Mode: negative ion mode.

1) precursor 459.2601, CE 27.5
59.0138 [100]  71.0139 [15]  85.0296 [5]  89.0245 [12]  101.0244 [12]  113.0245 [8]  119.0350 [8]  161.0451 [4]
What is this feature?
Ion formula C23H39O9-; adduct and structure open.
Fragment ions: 59.0138 = C2H3O2- | 71.0139 = C3H3O2- | 85.0296 = C4H5O2- | 89.0245 = C3H5O3- | 101.0244 = C4H5O3- | 113.0245 = C5H5O3- | 119.0350 = C4H7O4-

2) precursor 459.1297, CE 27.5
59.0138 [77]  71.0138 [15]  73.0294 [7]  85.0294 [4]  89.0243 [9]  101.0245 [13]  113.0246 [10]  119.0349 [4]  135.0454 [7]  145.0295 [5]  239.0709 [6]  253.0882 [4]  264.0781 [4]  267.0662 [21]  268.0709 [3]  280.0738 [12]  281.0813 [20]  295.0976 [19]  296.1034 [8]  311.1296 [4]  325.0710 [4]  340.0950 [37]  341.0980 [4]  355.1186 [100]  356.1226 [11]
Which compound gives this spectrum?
Ion formula C23H23O10-; adduct and structure open.
Fragment ions: 59.0138 = C2H3O2- | 71.0138 = C3H3O2- | 73.0294 = C3H5O2- | 85.0294 = C4H5O2- | 89.0243 = C3H5O3- | 101.0245 = C4H5O3- | 113.0246 = C5H5O3- | 119.0349 = C4H7O4- | 135.0454 = C8H7O2- | 145.0295 = C9H5O2- | 253.0882 = C16H13O3- | 267.0662 = C16H11O4- (C7H12O6 lost) | 280.0738 = C17H12O4-• | 295.0976 = C18H15O4- (C5H8O6 lost) | 311.1296 = C19H19O4- (C4H4O6 lost) | 340.0950 = C19H16O6-• | 355.1186 = C20H19O6- (C3H4O4 lost)

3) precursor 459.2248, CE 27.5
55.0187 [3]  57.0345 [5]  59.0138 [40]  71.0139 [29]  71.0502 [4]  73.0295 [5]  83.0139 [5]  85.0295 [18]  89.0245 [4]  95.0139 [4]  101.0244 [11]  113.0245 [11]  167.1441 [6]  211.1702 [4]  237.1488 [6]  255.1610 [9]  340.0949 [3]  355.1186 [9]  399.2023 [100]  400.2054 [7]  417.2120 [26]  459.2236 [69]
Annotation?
Ion formula C22H35O10-; adduct and structure open.
Fragment ions: 57.0345 = C3H5O- | 59.0138 = C2H3O2- | 71.0139 = C3H3O2- | 73.0295 = C3H5O2- | 83.0139 = C4H3O2- | 85.0295 = C4H5O2- | 95.0139 = C5H3O2- | 101.0244 = C4H5O3- | 113.0245 = C5H5O3- | 167.1441 = C11H19O- | 255.1610 = C14H23O4- | 399.2023 = C20H31O8- (C2H4O2 lost) | 459.2236 = C22H35O10- precursor

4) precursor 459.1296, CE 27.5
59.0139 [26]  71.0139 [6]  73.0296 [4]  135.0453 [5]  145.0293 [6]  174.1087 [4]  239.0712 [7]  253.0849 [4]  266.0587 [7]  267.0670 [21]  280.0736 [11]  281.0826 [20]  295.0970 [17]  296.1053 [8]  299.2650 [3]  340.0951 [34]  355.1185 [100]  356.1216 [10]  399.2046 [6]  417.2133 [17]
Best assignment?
Ion formula C23H23O10-; adduct and structure open.
Fragment ions: 59.0139 = C2H3O2- | 71.0139 = C3H3O2- | 135.0453 = C8H7O2- | 145.0293 = C9H5O2- | 239.0712 = C15H11O3- | 267.0670 = C16H11O4- (C7H12O6 lost) | 281.0826 = C17H13O4- (C6H10O6 lost) | 340.0951 = C19H16O6-• | 355.1185 = C20H19O6- (C3H4O4 lost)

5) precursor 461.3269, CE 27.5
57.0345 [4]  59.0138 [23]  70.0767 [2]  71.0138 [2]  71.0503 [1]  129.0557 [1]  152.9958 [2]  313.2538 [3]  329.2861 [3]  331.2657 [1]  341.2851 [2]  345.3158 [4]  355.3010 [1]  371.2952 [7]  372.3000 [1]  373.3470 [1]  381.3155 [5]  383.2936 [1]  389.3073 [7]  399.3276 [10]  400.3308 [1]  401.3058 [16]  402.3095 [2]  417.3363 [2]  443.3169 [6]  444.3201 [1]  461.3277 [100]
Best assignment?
Ion formula C28H45O5-; adduct and structure open.
Fragment ions: 57.0345 = C3H5O- | 59.0138 = C2H3O2- | 71.0138 = C3H3O2- | 71.0503 = C4H7O- | 129.0557 = C6H9O3- | 313.2538 = C22H33O- (C6H12O4 lost) | 329.2861 = C23H37O- (C5H8O4 lost) | 331.2657 = C22H35O2- (C6H10O3 lost) | 341.2851 = C24H37O- (C4H8O4 lost) | 389.3073 = C25H41O3- (C3H4O2 lost) | 399.3276 = C27H43O2- (CH2O3 lost) | 401.3058 = C26H41O3- (C2H4O2 lost) | 443.3169 = C28H43O4- (H2O lost) | 461.3277 = C28H45O5- precursor

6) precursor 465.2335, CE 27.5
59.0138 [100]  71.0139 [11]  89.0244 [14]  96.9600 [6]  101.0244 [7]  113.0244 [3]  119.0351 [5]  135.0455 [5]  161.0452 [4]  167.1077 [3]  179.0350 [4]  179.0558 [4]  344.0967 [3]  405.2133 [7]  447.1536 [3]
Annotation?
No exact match. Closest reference: a known compound, CC(O)C=CC1(O)C(C)C(OC2OC(CO)C(O)C(O)C2O)C(O)CC1(C)C ([M+HCOO]- 451.2185), shifted by +14.0157 (+CH2). Ion C21H37O11-, neutral C20H36O9. Probably one more CH2 (methylated form or homolog); the site is not known. The link is tentative.
Fragment ions: 59.0138 = C2H3O2- | 71.0139 = C3H3O2- | 89.0244 = C3H5O3- | 101.0244 = C4H5O3- | 113.0244 = C5H5O3- | 119.0351 = C4H7O4- | 161.0452 = C6H9O5- | 179.0558 = C6H11O6- | 405.2133 = C19H33O9- (C2H4O2 lost)

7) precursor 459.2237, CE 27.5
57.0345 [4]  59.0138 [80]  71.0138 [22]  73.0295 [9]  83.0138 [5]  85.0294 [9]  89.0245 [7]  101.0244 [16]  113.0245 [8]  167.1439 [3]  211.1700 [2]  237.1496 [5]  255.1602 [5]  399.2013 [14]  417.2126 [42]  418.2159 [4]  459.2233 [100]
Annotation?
Ion formula C22H35O10-; adduct and structure open.
Fragment ions: 57.0345 = C3H5O- | 59.0138 = C2H3O2- | 71.0138 = C3H3O2- | 73.0295 = C3H5O2- | 83.0138 = C4H3O2- | 85.0294 = C4H5O2- | 89.0245 = C3H5O3- | 101.0244 = C4H5O3- | 113.0245 = C5H5O3- | 237.1496 = C14H21O3- | 255.1602 = C14H23O4- | 459.2233 = C22H35O10- precursor

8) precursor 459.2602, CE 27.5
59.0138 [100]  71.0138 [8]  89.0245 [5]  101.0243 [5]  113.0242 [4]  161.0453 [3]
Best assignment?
Ion formula C23H39O9-; adduct and structure open.
Fragment ions: 59.0138 = C2H3O2- | 71.0138 = C3H3O2- | 89.0245 = C3H5O3- | 101.0243 = C4H5O3-

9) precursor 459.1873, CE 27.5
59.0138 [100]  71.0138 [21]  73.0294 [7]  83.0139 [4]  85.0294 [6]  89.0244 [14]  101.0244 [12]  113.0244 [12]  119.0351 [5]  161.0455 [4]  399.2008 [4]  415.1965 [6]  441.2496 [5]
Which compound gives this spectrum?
Ion formula C21H31O11-; adduct and structure open.
Fragment ions: 59.0138 = C2H3O2- | 71.0138 = C3H3O2- | 73.0294 = C3H5O2- | 85.0294 = C4H5O2- | 89.0244 = C3H5O3- | 101.0244 = C4H5O3- | 113.0244 = C5H5O3- | 119.0351 = C4H7O4-

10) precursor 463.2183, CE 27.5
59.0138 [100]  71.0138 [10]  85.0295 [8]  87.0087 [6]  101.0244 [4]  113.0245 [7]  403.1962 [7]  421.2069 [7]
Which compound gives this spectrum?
C21H35O11-; most likely C21H36O11 as [M-H]-. No structure assigned. Likely class: Fatty Acyls.
Fragment ions: 59.0138 = C2H3O2- | 71.0138 = C3H3O2- | 85.0295 = C4H5O2- | 87.0087 = C3H3O3- | 101.0244 = C4H5O3- | 113.0245 = C5H5O3-

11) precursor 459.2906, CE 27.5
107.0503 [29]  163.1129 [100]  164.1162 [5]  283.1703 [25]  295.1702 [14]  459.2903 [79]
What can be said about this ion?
C31H39O3-; most likely C31H40O3 as [M-H]-. No structure assigned. Likely class: Benzene and substituted derivatives.
Structure candidates for C31H40O3 [M-H]-, most likely first: Cc1cc(Cc2cc(C)cc(C(C)(C)C)c2O)c(O)c(Cc2cc(C)cc(C(C)(C)C)c2O)c1 (48%) | CCCCc1cc(C)cc(Cc2cc(C)cc(Cc3cc(C)cc(CCCC)c3O)c2O)c1O (5%) | other (47%)
Fragment ions: 107.0503 = C7H7O- | 163.1129 = C11H15O- | 283.1703 = C19H23O2- (C12H16O lost) | 295.1702 = C20H23O2- (C11H16O lost) | 459.2903 = C31H39O3- precursor

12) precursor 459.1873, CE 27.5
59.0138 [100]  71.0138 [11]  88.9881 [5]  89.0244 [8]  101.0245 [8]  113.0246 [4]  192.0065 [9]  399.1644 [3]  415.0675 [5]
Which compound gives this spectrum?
Ion formula C21H31O11-; adduct and structure open.
Fragment ions: 59.0138 = C2H3O2- | 71.0138 = C3H3O2- | 88.9881 = C2HO4- | 89.0244 = C3H5O3- | 101.0245 = C4H5O3- | 113.0246 = C5H5O3-

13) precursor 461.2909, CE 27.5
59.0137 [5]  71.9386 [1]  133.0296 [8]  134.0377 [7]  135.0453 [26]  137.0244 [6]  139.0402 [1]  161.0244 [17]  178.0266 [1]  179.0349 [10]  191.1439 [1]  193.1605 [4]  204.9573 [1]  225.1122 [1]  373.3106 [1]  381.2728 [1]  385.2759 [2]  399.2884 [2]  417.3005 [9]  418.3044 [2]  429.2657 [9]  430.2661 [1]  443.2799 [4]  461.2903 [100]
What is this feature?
C27H41O6-; most likely C27H42O6 as [M-H]-. No structure assigned.
Fragment ions: 59.0137 = C2H3O2- | 133.0296 = C8H5O2- | 134.0377 = C8H6O2-• | 135.0453 = C8H7O2- | 137.0244 = C7H5O3- | 139.0402 = C7H7O3- | 161.0244 = C9H5O3- | 179.0349 = C9H7O4- | 191.1439 = C13H19O- | 193.1605 = C13H21O- | 385.2759 = C25H37O3- (C2H4O3 lost) | 429.2657 = C26H37O5- (CH4O lost) | 461.2903 = C27H41O6- precursor

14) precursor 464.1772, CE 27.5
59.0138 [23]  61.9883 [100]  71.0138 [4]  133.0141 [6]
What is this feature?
Formula only (level 4): ion C19H30NO12-; adduct uncertain.
Fragment ions: 59.0138 = C2H3O2- | 71.0138 = C3H3O2- | 133.0141 = C4H5O5-

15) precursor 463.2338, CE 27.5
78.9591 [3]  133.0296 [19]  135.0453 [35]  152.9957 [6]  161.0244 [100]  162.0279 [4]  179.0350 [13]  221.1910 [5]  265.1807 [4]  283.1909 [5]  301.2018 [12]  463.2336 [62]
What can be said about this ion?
C25H35O8-; most likely C25H36O8 as [M-H]-. No structure assigned.
Fragment ions: 133.0296 = C8H5O2- | 135.0453 = C8H7O2- | 161.0244 = C9H5O3- | 179.0350 = C9H7O4- | 221.1910 = C15H25O- | 301.2018 = C16H29O5- (C9H6O3 lost) | 463.2336 = C25H35O8- precursor

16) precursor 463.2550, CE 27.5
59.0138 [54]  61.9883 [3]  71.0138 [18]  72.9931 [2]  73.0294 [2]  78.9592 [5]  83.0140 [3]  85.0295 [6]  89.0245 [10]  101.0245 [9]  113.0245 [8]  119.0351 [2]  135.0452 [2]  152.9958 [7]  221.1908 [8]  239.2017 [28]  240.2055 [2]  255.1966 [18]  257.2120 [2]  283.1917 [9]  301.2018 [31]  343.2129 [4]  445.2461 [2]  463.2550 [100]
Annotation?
C22H39O10-; most likely C22H40O10 as [M-H]-. No structure assigned.
Fragment ions: 59.0138 = C2H3O2- | 71.0138 = C3H3O2- | 83.0140 = C4H3O2- | 85.0295 = C4H5O2- | 89.0245 = C3H5O3- | 101.0245 = C4H5O3- | 113.0245 = C5H5O3- | 119.0351 = C4H7O4- | 221.1908 = C15H25O- | 239.2017 = C15H27O2- | 255.1966 = C15H27O3- | 283.1917 = C16H27O4- (C6H12O6 lost) | 301.2018 = C16H29O5- (C6H10O5 lost) | 343.2129 = C18H31O6- (C4H8O4 lost) | 445.2461 = C22H37O9- (H2O lost) | 463.2550 = C22H39O10- precursor

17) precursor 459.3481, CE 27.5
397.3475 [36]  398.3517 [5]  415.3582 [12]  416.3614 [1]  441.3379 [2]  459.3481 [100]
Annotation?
Ion formula C29H47O4-; adduct and structure open.
Fragment ions: 397.3475 = C28H45O- (CH2O3 lost) | 415.3582 = C28H47O2- (CO2 lost) | 441.3379 = C29H45O3- (H2O lost) | 459.3481 = C29H47O4- precursor

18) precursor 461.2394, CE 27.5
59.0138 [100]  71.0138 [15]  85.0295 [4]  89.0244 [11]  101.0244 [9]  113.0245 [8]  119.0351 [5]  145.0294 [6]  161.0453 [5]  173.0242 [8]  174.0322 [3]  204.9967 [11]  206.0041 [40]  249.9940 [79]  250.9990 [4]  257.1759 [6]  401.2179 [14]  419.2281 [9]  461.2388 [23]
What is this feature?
Ion formula C22H37O10-; adduct and structure open.
Fragment ions: 59.0138 = C2H3O2- | 71.0138 = C3H3O2- | 89.0244 = C3H5O3- | 101.0244 = C4H5O3- | 113.0245 = C5H5O3- | 119.0351 = C4H7O4- | 145.0294 = C9H5O2- | 161.0453 = C6H9O5- | 257.1759 = C14H25O4- | 401.2179 = C20H33O8- (C2H4O2 lost) | 461.2388 = C22H37O10- precursor

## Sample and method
Source given for the study: Adiantum capillus-veneris
Instrument: Q Exactive
Title: Reference metabolome of Adiantum capillus-veneris, several tissues, redundant spectra removed
